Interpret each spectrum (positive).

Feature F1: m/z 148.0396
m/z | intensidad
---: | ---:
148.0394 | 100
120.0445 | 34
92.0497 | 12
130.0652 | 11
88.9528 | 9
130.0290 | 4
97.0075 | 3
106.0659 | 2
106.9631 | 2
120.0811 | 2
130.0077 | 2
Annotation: Ion C8H6NO2+, likely [M+H]+ of C8H5NO2; structure open. Confidence 0.95. tR 442 s.
Chance of each structure for C8H5NO2 [M+H]+: Isatin, O=C1C(O)=Nc2ccccc21 38%; not listed 62%
Peaks: 148.0394 = C8H6NO2+ precursor; 120.0445 = C7H6NO+ loss of CO; 92.0497 = C6H6N+ loss of C2O2

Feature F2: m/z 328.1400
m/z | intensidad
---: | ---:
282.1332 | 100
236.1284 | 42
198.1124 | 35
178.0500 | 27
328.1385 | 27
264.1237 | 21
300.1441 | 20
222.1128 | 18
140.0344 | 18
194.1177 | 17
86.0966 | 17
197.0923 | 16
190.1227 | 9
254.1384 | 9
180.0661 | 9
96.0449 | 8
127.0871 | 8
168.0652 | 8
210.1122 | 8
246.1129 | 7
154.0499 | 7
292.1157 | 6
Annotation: Ion C15H22NO7+, likely [M+H]+ of C15H21NO7; structure open. Confidence 0.71. tR 445 s.
Peaks: 328.1385 = C15H22NO7+ precursor; 300.1441 = C14H22NO6+ loss of CO; 282.1332 = C14H20NO5+ loss of CH2O2; 264.1237 = C14H18NO4+ loss of CH2O2 + H2O; 254.1384 = C13H20NO4+ loss of C2H2O3; 246.1129 = C14H16NO3+ loss of CH6O4; 236.1284 = C13H18NO3+ loss of C2H4O4; 222.1128 = C12H16NO3+; 210.1122 = C11H16NO3+; 198.1124 = C10H16NO3+; 194.1177 = C11H16NO2+; 190.1227 = C12H16NO+; 180.0661 = C9H10NO3+; 178.0500 = C9H8NO3+; 168.0652 = C8H10NO3+; 154.0499 = C7H8NO3+; 140.0344 = C6H6NO3+; 96.0449 = C5H6NO+; 86.0966 = C5H12N+

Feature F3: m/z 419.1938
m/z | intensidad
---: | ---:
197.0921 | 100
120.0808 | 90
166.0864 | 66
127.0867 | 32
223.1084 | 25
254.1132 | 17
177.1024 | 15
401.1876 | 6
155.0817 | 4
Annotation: Ion C20H27N4O6+, likely [M+H]+ of C20H26N4O6; structure open. Confidence 0.96. tR 446 s.
Peaks: 254.1132 = C11H16N3O4+; 223.1084 = C11H15N2O3+; 197.0921 = C9H13N2O3+; 177.1024 = C10H13N2O+; 166.0864 = C9H12NO2+; 155.0817 = C7H11N2O2+; 127.0867 = C6H11N2O+; 120.0808 = C8H10N+

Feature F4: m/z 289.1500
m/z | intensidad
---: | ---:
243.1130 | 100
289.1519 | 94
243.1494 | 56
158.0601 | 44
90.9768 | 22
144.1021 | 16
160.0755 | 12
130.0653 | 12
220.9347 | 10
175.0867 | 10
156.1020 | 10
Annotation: No confident match or formula. tR 449 s.

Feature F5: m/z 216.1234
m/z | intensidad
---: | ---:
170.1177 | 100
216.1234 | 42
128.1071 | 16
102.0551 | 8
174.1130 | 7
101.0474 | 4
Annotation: Ion C10H18NO4+, likely [M+H]+ of C10H17NO4; structure open. Class: Carboxylic acids and derivatives. Confidence 0.97. tR 450 s.
Peaks: 216.1234 = C10H18NO4+ precursor; 174.1130 = C8H16NO3+ loss of C2H2O; 170.1177 = C9H16NO2+ loss of CH2O2; 128.1071 = C7H14NO+ loss of C3H4O3; 102.0551 = C4H8NO2+

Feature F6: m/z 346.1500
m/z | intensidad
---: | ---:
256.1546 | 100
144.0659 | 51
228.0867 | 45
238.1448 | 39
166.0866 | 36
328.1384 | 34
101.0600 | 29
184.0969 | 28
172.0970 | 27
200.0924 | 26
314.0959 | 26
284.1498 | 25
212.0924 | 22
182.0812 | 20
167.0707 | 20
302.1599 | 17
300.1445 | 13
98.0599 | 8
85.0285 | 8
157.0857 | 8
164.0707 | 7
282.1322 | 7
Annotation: Composition C15H24NO8+; not identified further. Confidence 0.99. tR 450 s.
Peaks: 328.1384 = C15H22NO7+ loss of H2O; 302.1599 = C14H24NO6+ loss of CO2; 300.1445 = C14H22NO6+ loss of CH2O2; 284.1498 = C14H22NO5+ loss of CH2O3; 282.1322 = C14H20NO5+ loss of CH2O2 + H2O; 256.1546 = C13H22NO4+ loss of C2H2O4; 238.1448 = C13H20NO3+; 228.0867 = C10H14NO5+; 212.0924 = C10H14NO4+; 200.0924 = C9H14NO4+; 184.0969 = C9H14NO3+; 182.0812 = C9H12NO3+; 172.0970 = C8H14NO3+; 167.0707 = C9H11O3+; 166.0866 = C9H12NO2+; 164.0707 = C9H10NO2+; 157.0857 = C8H13O3+; 144.0659 = C6H10NO3+; 101.0600 = C5H9O2+; 98.0599 = C5H8NO+; 85.0285 = C4H5O2+

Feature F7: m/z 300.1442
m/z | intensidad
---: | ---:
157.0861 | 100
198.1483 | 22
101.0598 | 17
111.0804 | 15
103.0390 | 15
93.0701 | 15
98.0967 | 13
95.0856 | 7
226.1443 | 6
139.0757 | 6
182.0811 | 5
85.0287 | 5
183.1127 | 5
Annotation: Composition C14H22NO6+; not identified further. Confidence 0.98. tR 451 s.
Peaks: 226.1443 = C12H20NO3+ loss of C2H2O3; 198.1483 = C11H20NO2+; 182.0811 = C9H12NO3+; 157.0861 = C8H13O3+; 139.0757 = C8H11O2+; 111.0804 = C7H11O+; 103.0390 = C4H7O3+; 101.0598 = C5H9O2+; 98.0967 = C6H12N+; 95.0856 = C7H11+; 93.0701 = C7H9+; 85.0287 = C4H5O2+

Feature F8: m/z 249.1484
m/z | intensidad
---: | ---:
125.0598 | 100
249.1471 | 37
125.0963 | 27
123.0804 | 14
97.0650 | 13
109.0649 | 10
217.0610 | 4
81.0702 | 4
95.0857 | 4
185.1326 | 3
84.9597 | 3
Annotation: Composition C15H21O3+; not identified further. Class: Organooxygen compounds. Confidence 1.00. tR 453 s.
Peaks: 249.1471 = C15H21O3+ precursor; 125.0963 = C8H13O+; 125.0598 = C7H9O2+; 123.0804 = C8H11O+; 109.0649 = C7H9O+; 97.0650 = C6H9O+

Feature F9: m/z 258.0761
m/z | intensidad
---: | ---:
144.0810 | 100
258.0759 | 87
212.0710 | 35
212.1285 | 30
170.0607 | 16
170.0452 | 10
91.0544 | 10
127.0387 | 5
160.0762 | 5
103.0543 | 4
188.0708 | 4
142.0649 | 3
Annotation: Composition C14H12NO4+; not identified further. Confidence 1.00. tR 453 s.
Peaks: 258.0759 = C14H12NO4+ precursor; 212.0710 = C13H10NO2+ loss of CH2O2; 170.0607 = C11H8NO+ loss of C3H4O3; 170.0452 = C7H8NO4+ loss of C7H4; 160.0762 = C10H10NO+ loss of C4H2O3; 144.0810 = C10H10N+; 127.0387 = C6H7O3+; 103.0543 = C8H7+; 91.0544 = C7H7+

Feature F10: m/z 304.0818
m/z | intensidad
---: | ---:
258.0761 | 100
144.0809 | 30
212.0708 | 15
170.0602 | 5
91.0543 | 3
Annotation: Ion C15H14NO6+, likely [M+H]+ of C15H13NO6; structure open. Confidence 0.98. tR 454 s.
Peaks: 258.0761 = C14H12NO4+ loss of CH2O2; 212.0708 = C13H10NO2+ loss of C2H4O4; 170.0602 = C11H8NO+; 144.0809 = C10H10N+

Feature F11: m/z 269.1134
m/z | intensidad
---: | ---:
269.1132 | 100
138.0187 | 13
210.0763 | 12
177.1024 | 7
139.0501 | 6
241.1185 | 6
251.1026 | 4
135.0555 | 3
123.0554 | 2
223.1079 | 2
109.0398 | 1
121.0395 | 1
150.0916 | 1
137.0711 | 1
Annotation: Ion C12H17N2O5+, likely [M+H]+ of C12H16N2O5; structure open. Class: Carboxylic acids and derivatives. Confidence 0.93. tR 456 s.
Peaks: 269.1132 = C12H17N2O5+ precursor; 251.1026 = C12H15N2O4+ loss of H2O; 241.1185 = C11H17N2O4+ loss of CO; 223.1079 = C11H15N2O3+ loss of CH2O2; 210.0763 = C10H12NO4+ loss of C2H5NO; 177.1024 = C10H13N2O+ loss of C2H4O4; 150.0916 = C9H12NO+; 139.0501 = C6H7N2O2+; 138.0187 = C6H4NO3+; 137.0711 = C7H9N2O+; 135.0555 = C7H7N2O+; 123.0554 = C6H7N2O+; 121.0395 = C6H5N2O+; 109.0398 = C5H5N2O+

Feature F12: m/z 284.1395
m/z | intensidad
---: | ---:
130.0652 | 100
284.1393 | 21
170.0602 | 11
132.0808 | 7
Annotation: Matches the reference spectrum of cyclo(L-Trp-L-Pro). Formula C16H17N3O2, ion [M+H]+, structure O=C1NC(Cc2c[nH]c3ccccc23)C(=O)N2CCCC12. Compound class: Organic acids and derivatives / Carboxylic acids and derivatives. tR 457 s.
Peaks: 284.1393 = C16H18N3O2+ precursor; 170.0602 = C11H8NO+; 132.0808 = C9H10N+; 130.0652 = C9H8N+ indolylmethyl (quinolinium)

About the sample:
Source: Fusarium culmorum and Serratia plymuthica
Instrument: Q-Exactive
Preparation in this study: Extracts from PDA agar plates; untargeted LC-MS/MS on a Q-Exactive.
Sample: medium: PDA agar; treatment: co-culture interaction zone
Study: Fusarium - Serratia Interaction
Tags: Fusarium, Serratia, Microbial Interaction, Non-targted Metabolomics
